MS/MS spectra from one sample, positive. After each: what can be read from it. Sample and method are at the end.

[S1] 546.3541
86.096	4	C5H12N+
104.107	27	C5H14NO+
146.985	6	C4H4O4P+
184.076	4
341.307	9	C21H41O3+
461.268	2
487.280	65	C23H45NaO7P+
488.285	15
489.287	3
495.242	2
543.350	5
543.846	4
544.354	2
546.353	100	C26H54NNaO7P+ (precursor)
Interpretation: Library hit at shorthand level: LPC 18:0 | C26H54NO7P | [M+Na]+. The spectrum gives chain length, not branching or attachment site. Belongs to lysophosphatidylcholine. Eluted at 8.5 min.

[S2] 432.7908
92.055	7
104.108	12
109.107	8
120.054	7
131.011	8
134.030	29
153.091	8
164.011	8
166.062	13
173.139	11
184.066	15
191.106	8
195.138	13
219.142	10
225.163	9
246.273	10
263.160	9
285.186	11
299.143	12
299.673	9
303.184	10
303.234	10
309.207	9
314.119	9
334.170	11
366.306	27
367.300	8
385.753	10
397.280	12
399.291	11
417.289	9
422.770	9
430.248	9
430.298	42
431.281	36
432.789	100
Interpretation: Unassigned. Eluted at 8.5 min.

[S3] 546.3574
86.097	6	C5H12N+
104.107	26	C5H14NO+
146.985	4	C4H4O4P+
167.110	2
176.998	2
181.029	1
184.073	3
195.149	2
198.104	1
204.155	2
216.987	2
223.134	2
223.168	2
266.153	2
279.134	2
311.262	2
341.308	13	C21H41O3+
342.308	2
351.284	2
364.230	2
444.274	2
461.255	3
487.047	2
487.201	2
487.281	57	C23H45NaO7P+
488.224	2
488.286	14
489.278	3
491.800	3
506.363	2
524.367	4
535.217	2
543.349	10
543.851	2
544.322	4
546.354	100	C26H54NNaO7P+ (precursor)
Interpretation: [M+Na]+ of C26H54NO7P. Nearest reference: LPC 18:0; the fit is partial. The spectrum gives chain length, not branching or attachment site. Class: lysophosphatidylcholine. Eluted at 8.4 min.

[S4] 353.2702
79.052	5
81.070	19	C6H9+
83.086	6	C6H11+
91.054	8	C7H7+
93.070	13	C7H9+
95.087	14	C7H11+
105.020	4
107.086	16	C8H11+
109.102	19	C8H13+
119.085	4
121.105	6
123.117	17	C9H15+
131.087	11	C10H11+
133.078	4
133.104	7
135.119	25	C10H15+
137.134	4	C10H17+
145.103	7	C11H13+
147.122	8
149.134	13	C11H17+
159.121	5
161.130	5
163.156	7
173.135	11	C13H17+
177.163	4
178.170	5
184.074	7
237.229	5
243.211	35	C18H27+
244.213	6
261.222	99	C18H29O+
262.228	12
263.226	5
279.233	4
335.258	12	C21H35O3+
353.271	100	C21H37O4+ (precursor)
Interpretation: The ion is C21H37O4+. Eluted at 8.6 min.

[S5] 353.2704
81.070	18	C6H9+
95.088	13
107.083	8
109.102	20	C8H13+
119.084	5
121.101	16	C9H13+
123.117	11	C9H15+
125.098	4
131.086	5	C10H11+
133.102	8	C10H13+
135.119	28
139.109	5
147.118	8	C11H15+
149.139	6
150.122	4
159.120	23
161.114	5
161.131	4
164.156	5
173.052	4
173.135	5	C13H17+
187.150	8	C14H19+
191.179	4	C14H23+
233.230	5	C17H29+
243.212	12	C18H27+
244.207	4
260.902	4
261.222	100	C18H29O+
262.227	20
263.229	4
264.237	4
287.104	4
303.253	4
305.116	4
335.258	17	C21H35O3+
353.272	84	C21H37O4+ (precursor)
Interpretation: The ion is C21H37O4+. Eluted at 8.6 min.

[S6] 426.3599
81.068	1
85.028	14	C4H5O2+
97.101	1	C7H13+
135.117	1	C10H15+
144.103	2	C7H14NO2+
247.244	1	C18H31+
265.257	1	C18H33O+
367.286	3	C22H39O4+
426.360	100	C25H48NO4+ (precursor)
Interpretation: The ion is C25H48NO4+. Likely class: Fatty Acyls. Eluted at 8.2 min.

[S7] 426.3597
85.028	13	C4H5O2+
86.032	1
135.118	1	C10H15+
144.103	2	C7H14NO2+
367.286	2	C22H39O4+
368.288	1
426.360	100	C25H48NO4+ (precursor)
Interpretation: [M+H]+ of CAR 18:1, C25H47NO4 (rule-based lipid annotation). The chain is known only by its carbons and double bonds. Eluted at 8.2 min.

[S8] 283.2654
85.099	24
95.085	26	C7H11+
97.065	21	C6H9O+
97.100	24	C7H13+
99.081	18	C6H11O+
109.104	21
111.081	12	C7H11O+
123.119	12	C9H15+
125.095	15
129.093	12	C7H13O2+
135.118	67	C10H15+
139.109	18
143.108	29	C8H15O2+
144.112	13
153.128	27	C10H17O+
153.164	20	C11H21+
154.942	13
167.139	16
172.955	14
177.169	23
181.157	14
184.077	17
185.153	18
195.176	27	C13H23O+
213.188	14	C13H25O2+
214.184	12
228.986	14
247.246	29	C18H31+
248.248	21
255.993	13
258.056	12
265.256	100	C18H33O+
266.255	27
270.017	11
271.136	18
283.263	25	C18H35O2+ (precursor)
Interpretation: The ion is C18H35O2+. Eluted at 8.5 min.
Ranked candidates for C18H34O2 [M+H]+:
5-tetradecyloxolan-2-one, CCCCCCCCCCCCCCC1CCC(=O)O1, p=10%
6-tridecyloxan-2-one, CCCCCCCCCCCCCC1CCCC(=O)O1, p=6%
not listed, p=84%

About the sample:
Source: Mus musculus
Mass spectrometer: maXis
Preparation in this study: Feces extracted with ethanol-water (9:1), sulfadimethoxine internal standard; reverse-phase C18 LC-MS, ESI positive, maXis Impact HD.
Antibiotics: none
Method: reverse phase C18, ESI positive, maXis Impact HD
Extract: ethanol-water (9:1)
Material: feces
Genotype: Cd8a knockout
Health: obese, CD8KO
Strain: C57Bl/6
Time: 11 months
Treatment: high-fat diet
Dataset: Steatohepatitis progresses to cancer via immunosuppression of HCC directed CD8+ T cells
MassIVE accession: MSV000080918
